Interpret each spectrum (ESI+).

MsmsSpectrum(id="S1", precursorMz=559.3427, z="1+", ions=[(86.100, 45), (110.075, 20), (129.105, 18), (155.119, 17), (171.115, 42, "C13H15+"), (173.129, 45), (174.087, 15, "C6H12N3O3+"), (201.123, 46, "C9H17N2O3+"), (202.082, 43, "C7H12N3O4+"), (203.083, 15), (217.117, 16, "C9H17N2O4+"), (228.135, 24), (240.131, 17), (245.183, 17), (269.160, 28), (270.144, 25, "C12H20N3O4+"), (287.173, 49), (296.197, 16), (297.155, 100), (315.164, 64, "C13H23N4O5+"), (382.248, 28, "C23H32N3O2+"), (400.252, 31)])
Assignment: Ion C25H47N6O8+, likely [M+H]+ of C25H46N6O8; structure open. Class: Carboxylic acids and derivatives. Retention 3.6 min.

MsmsSpectrum(id="S2", precursorMz=814.6290, z="1+", ions=[(81.076, 3), (127.074, 4, "C7H11O2+"), (137.063, 5), (146.983, 3), (184.074, 100), (185.075, 18), (208.002, 5), (269.104, 3), (341.298, 3), (377.117, 3), (571.513, 4), (627.487, 3), (627.545, 7, "C38H76O4P+"), (628.531, 4), (631.573, 6), (753.545, 4), (757.504, 6), (778.531, 4), (810.598, 3), (811.583, 4), (812.619, 6), (814.634, 15, "C46H89NO8P+ precursor")])
Assignment: Ion C46H89NO8P+, likely [M+H]+ of C46H88NO8P; structure open. Class: Glycerophospholipids. Retention 10.6 min.

MsmsSpectrum(id="S3", precursorMz=529.0920, z="1+", ions=[(101.078, 8), (104.056, 10), (120.084, 22, "C5H14NS+"), (121.088, 10), (129.105, 12), (157.134, 20, "C8H17N2O+"), (185.127, 17), (187.146, 21), (201.123, 21, "C9H17N2O3+"), (215.140, 25), (226.120, 8, "C13H17NNaO+"), (227.172, 8), (229.116, 17), (235.107, 17, "C12H15N2O3+"), (240.095, 13), (258.103, 8), (263.105, 13), (276.040, 100), (277.037, 12), (277.113, 8), (278.034, 9), (300.156, 11)])
Assignment: Ion C20H22N6NaO6S2+, likely [2M+Na]+ of C10H11N3O3S; structure open. Class: Benzene and substituted derivatives. This ion alone may not settle the call. Retention 3.8 min.

MsmsSpectrum(id="S4", precursorMz=452.3116, z="1+", ions=[(116.997, 7), (119.088, 7), (121.095, 8), (129.101, 6), (155.008, 7), (170.100, 6), (182.916, 7), (248.987, 6), (280.300, 100, "C19H38N+"), (281.302, 26), (298.307, 27), (299.310, 11), (307.150, 6), (310.986, 6), (315.948, 6), (323.189, 6), (331.160, 7), (378.274, 14), (402.969, 7), (423.183, 7), (434.297, 6), (452.317, 7, "C22H47NO6P+ precursor")])
Assignment: Ion formula C22H47NO6P+; adduct and structure open. Retention 7.1 min.

MsmsSpectrum(id="S5", precursorMz=768.5527, z="1+", ions=[(91.059, 5), (121.105, 6), (146.985, 5), (153.058, 5), (164.006, 6), (184.075, 100), (195.003, 17), (238.106, 5, "C12H16NO4+"), (341.304, 8, "C21H41O3+"), (423.315, 6), (545.631, 6), (563.533, 7), (577.529, 13, "C34H74O4P+"), (578.544, 5), (585.521, 6, "C39H69O3+"), (627.536, 20, "C41H71O4+"), (628.528, 6, "C40H70NO4+"), (629.542, 10), (677.402, 6), (709.508, 8), (726.514, 5), (766.539, 5)])
Assignment: Ion formula C43H79NO8P+; adduct and structure open. Class: Glycerophospholipids. Retention 7.3 min.

MsmsSpectrum(id="S6", precursorMz=774.5379, z="1+", ions=[(93.071, 5), (99.045, 4, "C5H7O2+"), (109.107, 7), (120.966, 5), (145.998, 3), (164.008, 16), (184.073, 100), (184.108, 7, "C6H19NO3P+"), (185.076, 13), (195.124, 4), (279.267, 4), (285.239, 5), (393.258, 4), (411.295, 4), (463.232, 4), (633.513, 15), (634.545, 6), (731.498, 13, "C43H72O7P+"), (732.495, 12, "C42H71NO7P+"), (733.511, 4, "C43H74O7P+"), (772.530, 4), (774.533, 28)])
Assignment: Ion formula probably C45H77NO7P+. Class: Glycerophospholipids. Retention 12.8 min.

MsmsSpectrum(id="S7", precursorMz=772.6189, z="1+", ions=[(135.120, 4), (137.058, 3), (146.982, 4), (164.011, 8, "C4H7NO4P+"), (184.073, 100), (185.073, 6), (307.295, 3), (355.065, 3), (385.269, 6, "C18H42O6P+"), (463.222, 3), (464.228, 2), (611.534, 3), (627.529, 4), (628.538, 4, "C37H75NO4P+"), (629.555, 5), (630.559, 3), (633.539, 3), (731.497, 12), (732.492, 3), (733.502, 2), (770.585, 3), (772.614, 5, "C44H87NO7P+ precursor")])
Assignment: Ion C44H87NO7P+, likely [M+H]+ of C44H86NO7P; structure open. Class: Glycerophospholipids. Retention 10.9 min.

MsmsSpectrum(id="S8", precursorMz=804.5510, z="1+", ions=[(145.095, 4), (146.983, 8, "C4H4O4P+"), (184.075, 100), (361.271, 7, "C23H37O3+"), (363.285, 9), (376.215, 4), (385.271, 4), (386.274, 4), (388.291, 3), (389.297, 5), (416.296, 4), (471.234, 4), (603.523, 4), (621.479, 12), (621.578, 4), (622.492, 5), (625.507, 9), (745.473, 7), (800.640, 4), (801.650, 4), (802.574, 4), (804.557, 13, "C46H79NO8P+ precursor")])
Assignment: Ion C46H79NO8P+, likely [M+H]+ of C46H78NO8P; structure open. Class: Glycerophospholipids. Retention 10.1 min.

MsmsSpectrum(id="S9", precursorMz=722.5087, z="1+", ions=[(117.092, 10, "C6H13O2+"), (119.085, 6, "C9H11+"), (127.079, 7), (164.010, 8, "C4H7NO4P+"), (175.144, 6), (184.074, 100), (185.084, 13, "C12H11NO+•"), (297.189, 6), (361.274, 13, "C23H37O3+"), (363.387, 6), (399.213, 6), (447.369, 6), (578.517, 6), (605.573, 6), (607.393, 7), (607.575, 6), (666.514, 6), (681.478, 12), (685.435, 33), (719.512, 9), (720.482, 6), (720.577, 8)])
Assignment: Ion formula probably C41H73NO7P+. Class: Glycerophospholipids. Retention 13.1 min.

MsmsSpectrum(id="S10", precursorMz=834.5948, z="1+", ions=[(135.119, 5), (184.074, 35), (236.237, 46, "C16H30N+"), (237.244, 6), (254.249, 5), (264.268, 60, "C18H34N+"), (265.270, 15), (282.280, 11, "C18H36NO+"), (361.271, 9, "C23H37O3+"), (363.283, 5), (463.465, 5), (474.466, 24, "C32H60NO+"), (476.480, 8, "C32H62NO+"), (492.476, 100, "C32H62NO2+"), (493.479, 35), (651.529, 8), (652.538, 5), (747.497, 4), (776.601, 5), (816.574, 18), (817.586, 11, "C44H83NO12+•"), (834.596, 6, "C44H84NO13+ precursor")])
Assignment: C44H84NO13+ fits the precursor and fragments; [M+H]+ of C44H83NO13. Structure not assigned. Retention 9.7 min.

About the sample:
Species: Homo sapiens
MS platform: maXis
Material: sputum
Clinical group: cystic fibrosis
Method: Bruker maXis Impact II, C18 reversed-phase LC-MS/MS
Extract: ethyl acetate and methanol
Study: Longitudinal CF Sputum Samples
Keywords: Cystic Fibrosis
